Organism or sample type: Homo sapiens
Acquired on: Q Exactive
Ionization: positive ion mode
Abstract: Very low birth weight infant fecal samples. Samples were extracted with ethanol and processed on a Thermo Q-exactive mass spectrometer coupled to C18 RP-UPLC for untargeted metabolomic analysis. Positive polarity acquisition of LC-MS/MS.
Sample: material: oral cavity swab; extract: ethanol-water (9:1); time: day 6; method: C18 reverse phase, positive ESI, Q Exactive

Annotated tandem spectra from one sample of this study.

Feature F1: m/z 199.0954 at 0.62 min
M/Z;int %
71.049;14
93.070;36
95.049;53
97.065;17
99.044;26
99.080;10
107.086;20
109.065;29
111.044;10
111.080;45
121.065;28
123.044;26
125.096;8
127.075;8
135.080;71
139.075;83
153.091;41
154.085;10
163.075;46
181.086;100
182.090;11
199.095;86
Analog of 7,8-dihydroxy-3,5,7-trimethyl-8,8a-dihydro-1H-isochromen-6(7H)-one (CC1=CC2=C(C)C(=O)C(C)(O)C(O)C2CO1); mass difference -26.0157, -C2H2. Ion C10H15O4+, neutral C10H14O4. The formula is firmer than the structure.
Peak assignments: 93.070 C7H9+; 95.049 C6H7O+; 97.065 C6H9O+; 107.086 C8H11+ (C2H4O4 lost); 109.065 C7H9O+ (C3H6O3 lost); 111.080 C7H11O+ (C3H4O3 lost); 121.065 C8H9O+ (C2H6O3 lost); 123.044 C7H7O2+ (C3H8O2 lost); 139.075 C8H11O2+ (C2H4O2 lost); 153.091 C9H13O2+ (CH2O2 lost); 163.075 C10H11O2+ (2 H2O lost); 181.086 C10H13O3+ (H2O lost); 199.095 precursor

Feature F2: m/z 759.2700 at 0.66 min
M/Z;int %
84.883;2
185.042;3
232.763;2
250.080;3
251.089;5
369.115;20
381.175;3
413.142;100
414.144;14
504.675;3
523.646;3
Unassigned.

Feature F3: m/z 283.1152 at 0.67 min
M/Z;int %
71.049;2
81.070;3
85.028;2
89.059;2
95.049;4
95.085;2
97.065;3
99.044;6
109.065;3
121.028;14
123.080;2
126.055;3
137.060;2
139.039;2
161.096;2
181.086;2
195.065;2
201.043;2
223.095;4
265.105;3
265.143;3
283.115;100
Ion C12H20NaO6+, likely [M+Na]+ of C12H20O6; structure open. Confidence 0.92.
Peak assignments: 71.049 C4H7O+; 81.070 C6H9+; 85.028 C4H5O2+; 89.059 C4H9O2+; 95.049 C6H7O+; 95.085 C7H11+; 97.065 C6H9O+; 99.044 C5H7O2+; 109.065 C7H9O+; 121.028 C7H5O2+; 137.060 C8H9O2+; 139.039 C7H7O3+; 161.096 C11H13O+; 181.086 C10H13O3+; 195.065 C10H11O4+ (C2H9NaO2 lost); 223.095 C10H16NaO4+ (C2H4O2 lost); 265.105 C12H18NaO5+ (H2O lost); 283.115 precursor

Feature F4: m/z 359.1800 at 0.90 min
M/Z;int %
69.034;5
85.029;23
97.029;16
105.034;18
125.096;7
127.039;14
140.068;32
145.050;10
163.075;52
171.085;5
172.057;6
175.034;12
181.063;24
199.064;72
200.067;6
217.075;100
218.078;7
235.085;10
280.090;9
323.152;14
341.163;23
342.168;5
Unknown.

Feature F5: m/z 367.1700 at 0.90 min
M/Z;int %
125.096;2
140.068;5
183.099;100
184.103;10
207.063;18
Unassigned.

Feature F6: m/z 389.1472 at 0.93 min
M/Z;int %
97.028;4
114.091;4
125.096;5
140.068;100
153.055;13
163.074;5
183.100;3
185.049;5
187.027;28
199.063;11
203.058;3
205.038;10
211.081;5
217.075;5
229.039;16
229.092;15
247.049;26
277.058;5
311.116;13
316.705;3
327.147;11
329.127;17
Not annotated.

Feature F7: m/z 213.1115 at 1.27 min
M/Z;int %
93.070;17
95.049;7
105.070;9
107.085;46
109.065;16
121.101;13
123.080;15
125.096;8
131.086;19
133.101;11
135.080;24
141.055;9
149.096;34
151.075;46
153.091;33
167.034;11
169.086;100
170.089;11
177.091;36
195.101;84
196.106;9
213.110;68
No annotation.

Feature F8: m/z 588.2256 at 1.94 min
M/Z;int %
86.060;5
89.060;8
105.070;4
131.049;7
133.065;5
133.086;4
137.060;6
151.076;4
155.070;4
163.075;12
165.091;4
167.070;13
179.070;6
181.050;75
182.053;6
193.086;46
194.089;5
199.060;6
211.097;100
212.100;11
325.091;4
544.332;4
Ion C26H38NO14+, likely [M+NH4]+ of C26H34O14; structure open. Confidence 0.96.
Peak assignments: 89.060 C4H9O2+; 131.049 C9H7O+; 133.065 C9H9O+; 137.060 C8H9O2+; 163.075 C10H11O2+; 165.091 C10H13O2+; 167.070 C9H11O3+; 179.070 C10H11O3+; 181.050 C9H9O4+; 193.086 C11H13O3+; 199.060 C9H11O5+; 211.097 C11H15O4+; 325.091 C15H17O8+

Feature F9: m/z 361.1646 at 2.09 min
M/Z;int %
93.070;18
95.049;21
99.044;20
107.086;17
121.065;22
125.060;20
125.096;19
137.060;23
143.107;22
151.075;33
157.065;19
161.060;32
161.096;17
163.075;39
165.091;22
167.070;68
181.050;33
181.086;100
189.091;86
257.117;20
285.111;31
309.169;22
The ion is C20H25O6+. Confidence 1.00.
Peak assignments: 93.070 C7H9+; 95.049 C6H7O+; 99.044 C5H7O2+; 107.086 C8H11+; 121.065 C8H9O+; 125.060 C7H9O2+; 137.060 C8H9O2+; 143.107 C8H15O2+; 151.075 C9H11O2+; 157.065 C11H9O+; 161.060 C10H9O2+; 161.096 C11H13O+; 163.075 C10H11O2+; 165.091 C10H13O2+; 167.070 C9H11O3+; 181.050 C9H9O4+; 181.086 C10H13O3+; 189.091 C12H13O2+; 257.117 C16H17O3+; 285.111 C17H17O4+ (C3H8O2 lost)

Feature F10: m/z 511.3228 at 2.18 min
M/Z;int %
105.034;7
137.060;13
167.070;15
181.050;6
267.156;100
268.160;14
The ion is C26H48NaO8+. Confidence 0.98.
Peak assignments: 105.034 C7H5O+; 137.060 C8H9O2+; 167.070 C9H11O3+; 181.050 C9H9O4+; 267.156 C13H24NaO4+

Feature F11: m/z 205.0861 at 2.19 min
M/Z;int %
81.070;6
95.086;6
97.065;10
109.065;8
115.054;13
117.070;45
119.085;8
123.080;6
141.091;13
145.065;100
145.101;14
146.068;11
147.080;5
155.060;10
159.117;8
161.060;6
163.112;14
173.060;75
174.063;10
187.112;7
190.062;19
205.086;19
The ion is C12H13O3+. Confidence 1.00.
Peak assignments: 81.070 C6H9+; 97.065 C6H9O+; 109.065 C7H9O+ (C5H4O2 lost); 115.054 C9H7+ (C3H6O3 lost); 117.070 C9H9+ (C3H4O3 lost); 119.085 C9H11+ (C3H2O3 lost); 145.065 C10H9O+ (C2H4O2 lost); 147.080 C10H11O+ (C2H2O2 lost); 161.060 C10H9O2+ (C2H4O lost); 173.060 C11H9O2+ (CH4O lost); 190.062 C11H10O3+•; 205.086 precursor

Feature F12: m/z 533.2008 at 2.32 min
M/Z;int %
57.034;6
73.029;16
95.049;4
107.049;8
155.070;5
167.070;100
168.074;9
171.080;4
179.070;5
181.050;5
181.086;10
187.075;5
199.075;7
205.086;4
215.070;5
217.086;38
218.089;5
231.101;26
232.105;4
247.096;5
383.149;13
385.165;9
The ion is C27H33O11+. Confidence 0.99.
Peak assignments: 57.034 C3H5O+; 73.029 C3H5O2+; 95.049 C6H7O+; 107.049 C7H7O+; 155.070 C8H11O3+; 167.070 C9H11O3+; 179.070 C10H11O3+; 181.050 C9H9O4+; 181.086 C10H13O3+; 187.075 C12H11O2+; 199.075 C13H11O2+; 205.086 C12H13O3+; 215.070 C13H11O3+; 217.086 C13H13O3+; 231.101 C14H15O3+; 247.096 C14H15O4+; 383.149 C22H23O6+; 385.165 C22H25O6+

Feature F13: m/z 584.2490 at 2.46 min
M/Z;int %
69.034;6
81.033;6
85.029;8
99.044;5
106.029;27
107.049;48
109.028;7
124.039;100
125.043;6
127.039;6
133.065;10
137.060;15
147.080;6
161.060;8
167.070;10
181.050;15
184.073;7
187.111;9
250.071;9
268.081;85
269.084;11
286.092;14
Ion C31H38NO10+, likely [M+H]+ of C31H37NO10; structure open. Confidence 0.94.
Chance of each structure for C31H37NO10 [M+H]+: O=C(OCC1OC(OC(CCc2ccc(O)cc2)CC(O)CCc2ccc(O)cc2)C(O)C(O)C1O)c1cccnc1 (in silico), p=20%; other, p=80%
Peak assignments: 69.034 C4H5O+; 81.033 C5H5O+; 85.029 C4H5O2+; 99.044 C5H7O2+; 106.029 C6H4NO+; 107.049 C7H7O+; 109.028 C6H5O2+; 124.039 C6H6NO2+; 127.039 C6H7O3+; 133.065 C9H9O+; 137.060 C8H9O2+; 147.080 C10H11O+; 161.060 C10H9O2+; 167.070 C9H11O3+; 181.050 C9H9O4+; 187.111 C13H15O+; 250.071 C12H12NO5+; 268.081 C12H14NO6+; 286.092 C12H16NO7+

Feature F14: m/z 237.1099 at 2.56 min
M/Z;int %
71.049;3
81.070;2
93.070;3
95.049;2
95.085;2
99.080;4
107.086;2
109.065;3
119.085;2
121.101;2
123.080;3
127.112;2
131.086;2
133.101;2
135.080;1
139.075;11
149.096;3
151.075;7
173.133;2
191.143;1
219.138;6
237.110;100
The ion is C11H18NaO4+. Another ion of the same compound would help confirm this. Confidence 0.96.
Peak assignments: 71.049 C4H7O+; 81.070 C6H9+; 93.070 C7H9+; 95.049 C6H7O+; 95.085 C7H11+; 99.080 C6H11O+; 107.086 C8H11+; 109.065 C7H9O+; 119.085 C9H11+; 127.112 C8H15O+; 131.086 C10H11+; 139.075 C8H11O2+ (C3H7NaO2 lost); 151.075 C9H11O2+ (C2H7NaO2 lost); 237.110 precursor

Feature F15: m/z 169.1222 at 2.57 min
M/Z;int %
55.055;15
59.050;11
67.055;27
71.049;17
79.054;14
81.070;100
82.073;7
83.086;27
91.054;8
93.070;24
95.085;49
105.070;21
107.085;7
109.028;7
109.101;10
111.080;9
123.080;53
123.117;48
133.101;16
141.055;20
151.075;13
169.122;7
The ion is C10H17O2+. Confidence 1.00.
Peak assignments: 55.055 C4H7+; 59.050 C3H7O+; 67.055 C5H7+; 71.049 C4H7O+ (C6H10O lost); 79.054 C6H7+ (C4H10O2 lost); 81.070 C6H9+ (C4H8O2 lost); 83.086 C6H11+ (C4H6O2 lost); 91.054 C7H7+ (C3H10O2 lost); 93.070 C7H9+ (C3H8O2 lost); 95.085 C7H11+ (C3H6O2 lost); 105.070 C8H9+ (C2H8O2 lost); 107.085 C8H11+ (C2H6O2 lost); 109.101 C8H13+ (C2H4O2 lost); 111.080 C7H11O+ (C3H6O lost); 123.117 C9H15+ (CH2O2 lost); 169.122 precursor

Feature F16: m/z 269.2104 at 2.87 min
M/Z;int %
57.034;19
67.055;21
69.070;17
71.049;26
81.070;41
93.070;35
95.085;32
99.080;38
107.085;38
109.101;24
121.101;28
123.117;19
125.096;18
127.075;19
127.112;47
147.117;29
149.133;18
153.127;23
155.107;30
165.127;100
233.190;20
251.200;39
The ion is C16H29O3+. Confidence 0.99.
Peak assignments: 57.034 C3H5O+; 67.055 C5H7+; 69.070 C5H9+; 71.049 C4H7O+; 81.070 C6H9+; 93.070 C7H9+; 95.085 C7H11+; 99.080 C6H11O+; 107.085 C8H11+; 109.101 C8H13+; 123.117 C9H15+; 127.075 C7H11O2+; 127.112 C8H15O+; 147.117 C11H15+; 149.133 C11H17+; 153.127 C10H17O+; 155.107 C9H15O2+; 165.127 C11H17O+; 233.190 C16H25O+ (2 H2O lost); 251.200 C16H27O2+ (H2O lost)

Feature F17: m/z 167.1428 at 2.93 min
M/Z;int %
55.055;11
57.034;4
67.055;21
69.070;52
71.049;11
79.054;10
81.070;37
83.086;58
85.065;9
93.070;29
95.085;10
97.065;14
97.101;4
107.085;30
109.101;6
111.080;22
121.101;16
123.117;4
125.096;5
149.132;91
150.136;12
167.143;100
The ion is C11H19O+. Confidence 1.00.
Peak assignments: 55.055 C4H7+; 57.034 C3H5O+; 67.055 C5H7+; 69.070 C5H9+ (C6H10O lost); 71.049 C4H7O+ (C7H12 lost); 79.054 C6H7+ (C5H12O lost); 81.070 C6H9+ (C5H10O lost); 83.086 C6H11+ (C5H8O lost); 85.065 C5H9O+ (C6H10 lost); 93.070 C7H9+ (C4H10O lost); 95.085 C7H11+ (C4H8O lost); 97.065 C6H9O+ (C5H10 lost); 97.101 C7H13+ (C4H6O lost); 107.085 C8H11+ (C3H8O lost); 109.101 C8H13+ (C3H6O lost); 111.080 C7H11O+ (C4H8 lost); 123.117 C9H15+ (C2H4O lost); 149.132 C11H17+ (H2O lost); 167.143 precursor

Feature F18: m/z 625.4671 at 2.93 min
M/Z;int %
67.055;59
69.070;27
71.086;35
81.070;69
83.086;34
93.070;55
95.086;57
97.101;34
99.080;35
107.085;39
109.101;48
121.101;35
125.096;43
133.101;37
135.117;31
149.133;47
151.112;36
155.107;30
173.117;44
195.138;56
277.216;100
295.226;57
The ion is C36H65O8+. Confidence 0.96.
Peak assignments: 67.055 C5H7+; 69.070 C5H9+; 71.086 C5H11+; 81.070 C6H9+; 83.086 C6H11+; 93.070 C7H9+; 95.086 C7H11+; 97.101 C7H13+; 99.080 C6H11O+; 107.085 C8H11+; 109.101 C8H13+; 135.117 C10H15+; 149.133 C11H17+; 151.112 C10H15O+; 155.107 C9H15O2+; 173.117 C9H17O3+; 195.138 C12H19O2+; 277.216 C18H29O2+; 295.226 C18H31O3+

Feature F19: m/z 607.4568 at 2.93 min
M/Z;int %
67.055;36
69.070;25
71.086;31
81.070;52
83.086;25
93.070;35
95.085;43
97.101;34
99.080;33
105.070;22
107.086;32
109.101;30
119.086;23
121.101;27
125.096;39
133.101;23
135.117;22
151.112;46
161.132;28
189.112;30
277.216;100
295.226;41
The ion is C36H63O7+. Another ion of the same compound would help confirm this. Confidence 0.93.
Peak assignments: 67.055 C5H7+; 69.070 C5H9+; 71.086 C5H11+; 81.070 C6H9+; 83.086 C6H11+; 93.070 C7H9+; 95.085 C7H11+; 97.101 C7H13+; 99.080 C6H11O+; 105.070 C8H9+; 107.086 C8H11+; 109.101 C8H13+; 119.086 C9H11+; 135.117 C10H15+; 151.112 C10H15O+; 161.132 C12H17+; 189.112 C9H17O4+; 277.216 C18H29O2+; 295.226 C18H31O3+

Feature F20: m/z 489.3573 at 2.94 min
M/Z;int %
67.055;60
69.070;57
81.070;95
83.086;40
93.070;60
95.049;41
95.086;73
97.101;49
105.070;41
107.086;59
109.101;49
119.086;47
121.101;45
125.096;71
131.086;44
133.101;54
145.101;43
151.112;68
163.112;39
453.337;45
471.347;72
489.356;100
Level 3: related to the [M+H-H2O]+ ion of alisol A 24-acetate, CC(=O)OC(C(O)CC(C)C1=C2CC(O)C3C4(C)CCC(=O)C(C)(C)C4CCC3(C)C2(C)CC1)C(C)(C)O, with -C2H2 (-26.0157 Da). Ion formula C30H49O5+. The link is tentative.
Peak assignments: 67.055 C5H7+; 69.070 C5H9+; 81.070 C6H9+; 83.086 C6H11+; 93.070 C7H9+; 95.086 C7H11+; 97.101 C7H13+; 105.070 C8H9+; 107.086 C8H11+; 109.101 C8H13+; 119.086 C9H11+; 131.086 C10H11+; 145.101 C11H13+; 151.112 C10H15O+; 163.112 C11H15O+; 489.356 precursor

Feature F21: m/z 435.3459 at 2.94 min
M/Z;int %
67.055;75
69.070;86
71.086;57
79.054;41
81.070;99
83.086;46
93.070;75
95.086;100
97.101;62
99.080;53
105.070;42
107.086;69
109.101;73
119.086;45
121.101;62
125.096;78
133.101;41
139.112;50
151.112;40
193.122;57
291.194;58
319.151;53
The ion is C27H47O4+. Confidence 0.97.
Peak assignments: 67.055 C5H7+; 69.070 C5H9+; 71.086 C5H11+; 79.054 C6H7+; 81.070 C6H9+; 83.086 C6H11+; 93.070 C7H9+; 95.086 C7H11+; 97.101 C7H13+; 99.080 C6H11O+; 105.070 C8H9+; 107.086 C8H11+; 109.101 C8H13+; 119.086 C9H11+; 139.112 C9H15O+; 151.112 C10H15O+; 193.122 C12H17O2+; 291.194 C18H27O3+

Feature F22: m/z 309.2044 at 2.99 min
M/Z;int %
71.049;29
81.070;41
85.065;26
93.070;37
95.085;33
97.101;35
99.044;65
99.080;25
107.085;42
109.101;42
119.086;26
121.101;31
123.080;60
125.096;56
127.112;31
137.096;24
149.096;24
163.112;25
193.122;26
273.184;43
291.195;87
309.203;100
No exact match. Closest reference: FA 18:4;O ([M+H]+ 293.2111), shifted by +15.9949 (+O). So [M+H]+ of C18H28O4. Treat the relationship as a lead only.
Peak assignments: 71.049 C4H7O+; 81.070 C6H9+; 85.065 C5H9O+; 93.070 C7H9+; 95.085 C7H11+; 97.101 C7H13+; 99.044 C5H7O2+; 99.080 C6H11O+; 107.085 C8H11+; 109.101 C8H13+; 119.086 C9H11+; 137.096 C9H13O+; 163.112 C11H15O+; 193.122 C12H17O2+; 273.184 C18H25O2+ (2 H2O lost); 291.195 C18H27O3+ (H2O lost); 309.203 precursor

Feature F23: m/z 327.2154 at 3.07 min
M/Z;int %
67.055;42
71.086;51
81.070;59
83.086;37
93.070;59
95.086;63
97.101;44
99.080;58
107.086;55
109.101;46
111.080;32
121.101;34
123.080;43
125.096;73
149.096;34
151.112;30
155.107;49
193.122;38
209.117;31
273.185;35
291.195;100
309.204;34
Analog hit: FA 18:3;O2 | [M+H-H2O]+ | delta +34.0055 | +H2O2. Ion formula C18H31O5+. The formula is firmer than the structure.
Peak assignments: 67.055 C5H7+; 81.070 C6H9+; 83.086 C6H11+; 93.070 C7H9+; 95.086 C7H11+; 97.101 C7H13+; 107.086 C8H11+; 109.101 C8H13+; 111.080 C7H11O+; 151.112 C10H15O+; 155.107 C9H15O2+; 193.122 C12H17O2+; 309.204 C18H29O4+ (H2O lost)

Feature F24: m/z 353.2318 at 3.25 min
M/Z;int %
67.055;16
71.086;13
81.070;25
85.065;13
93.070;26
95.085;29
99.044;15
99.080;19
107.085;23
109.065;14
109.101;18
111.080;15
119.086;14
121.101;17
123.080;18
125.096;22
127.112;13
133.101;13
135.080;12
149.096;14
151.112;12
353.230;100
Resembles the [M+H]+ spectrum of 4-acetyloxy-8-(3-oxo-2-pent-2-enylcyclopenten-1-yl)octanoic acid (CCC=CCC1=C(CCCCC(CCC(=O)O)OC(C)=O)CCC1=O, m/z 351.2166); the precursor differs by +H2. That gives C20H32O5 ([M+H]+). The link is tentative.
Peak assignments: 67.055 C5H7+; 71.086 C5H11+; 81.070 C6H9+; 85.065 C5H9O+; 93.070 C7H9+; 95.085 C7H11+; 99.080 C6H11O+; 107.085 C8H11+; 109.065 C7H9O+; 109.101 C8H13+; 111.080 C7H11O+; 119.086 C9H11+; 151.112 C10H15O+; 353.230 precursor

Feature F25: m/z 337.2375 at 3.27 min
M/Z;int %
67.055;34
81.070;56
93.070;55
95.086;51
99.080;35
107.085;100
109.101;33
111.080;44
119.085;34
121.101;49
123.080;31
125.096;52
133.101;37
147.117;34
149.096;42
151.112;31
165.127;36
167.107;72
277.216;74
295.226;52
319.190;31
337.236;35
The ion is C20H33O4+. Confidence 1.00.
Peak assignments: 67.055 C5H7+; 81.070 C6H9+; 93.070 C7H9+; 95.086 C7H11+; 99.080 C6H11O+; 107.085 C8H11+; 109.101 C8H13+; 111.080 C7H11O+; 119.085 C9H11+; 147.117 C11H15+; 151.112 C10H15O+; 165.127 C11H17O+; 167.107 C10H15O2+; 277.216 C18H29O2+ (C2H4O2 lost); 295.226 C18H31O3+ (C2H2O lost); 337.236 precursor
